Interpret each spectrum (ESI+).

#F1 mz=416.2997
91.054 (48) (C7H7+) / 96.045 (112) (C5H6NO+) / 119.085 (999) (C9H11+)
120.088 (140) / 126.055 (217) (C6H8NO2+) / 135.080 (71) (C9H11O+)
144.065 (493) (C6H10NO3+) / 350.268 (84) (C21H36NO3+) / 398.289 (104) (C22H40NO5+)
416.299 (143) (precursor)
ID: Ion formula probably C22H42NO6+. Confidence 0.70. Observed at 581 s.

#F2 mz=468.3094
81.070 (114) (C6H9+) / 85.065 (59) (C5H9O+) / 93.070 (46) (C7H9+)
95.086 (37) / 106.065 (80) (C7H8N+) / 107.085 (53) (C8H11+)
127.075 (53) (C7H11O2+) / 134.060 (182) (C8H8NO+) / 135.116 (63) (C10H15+)
150.055 (999) (C8H8NO2+) / 151.058 (81) / 190.086 (68) (C11H12NO2+)
274.180 (41) (C17H24NO2+) / 432.289 (238) (C29H38NO2+) / 433.293 (77)
450.299 (292) (C29H40NO3+) / 451.303 (88) / 468.311 (71) (precursor)
ID: The ion is C29H42NO4+. Class: Prenol lipids. Confidence 0.99. Observed at 790 s.

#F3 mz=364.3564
81.071 (47) / 83.085 (105) (C6H11+) / 97.065 (36) (C6H9O+)
97.101 (84) (C7H13+) / 100.075 (53) (C5H10NO+) / 111.079 (36)
135.116 (40) / 364.357 (999) (precursor)
ID: The ion is C24H46NO+. Confidence 0.98. Observed at 1066 s.

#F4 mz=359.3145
71.086 (104) (C5H11+) / 81.070 (214) (C6H9+) / 83.086 (104) (C6H11+)
85.101 (234) (C6H13+) / 95.086 (459) (C7H11+) / 97.101 (215) (C7H13+)
99.117 (56) (C7H15+) / 109.101 (281) (C8H13+) / 111.117 (110) (C8H15+)
123.117 (164) (C9H15+) / 137.133 (103) (C10H17+) / 249.256 (87)
267.268 (968) (C18H35O+) / 268.273 (184) / 285.280 (103)
286.282 (51) / 341.305 (999) (C21H41O3+) / 342.308 (220)
ID: Tentative: MG 18:0 (C21H42O4, [M+H]+). (monoacylglycerol). Observed at 977 s.

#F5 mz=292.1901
103.055 (65) (C8H7+) / 107.049 (38) (C7H7O+) / 120.080 (999)
121.084 (113) / 166.086 (724) (C9H12NO2+ (*NC(Cc1ccccc1)C(=O)O)) / 167.089 (92)
292.190 (40) (precursor)
ID: Phe-C8:0, C17H25NO3, [M+H]+, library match (level 2). SMILES CCCCCCCC(=O)NC(Cc1ccccc1)C(=O)O. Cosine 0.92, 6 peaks. Observed at 587 s.

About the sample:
Organism: Burkholderia
Instrument: impact
Time: 48 h
Extract: solid-phase extraction
Medium: LB
Strain: Burkholderia multivorans CF-2
Project: Burkholderia trimethoprim LB
Accession: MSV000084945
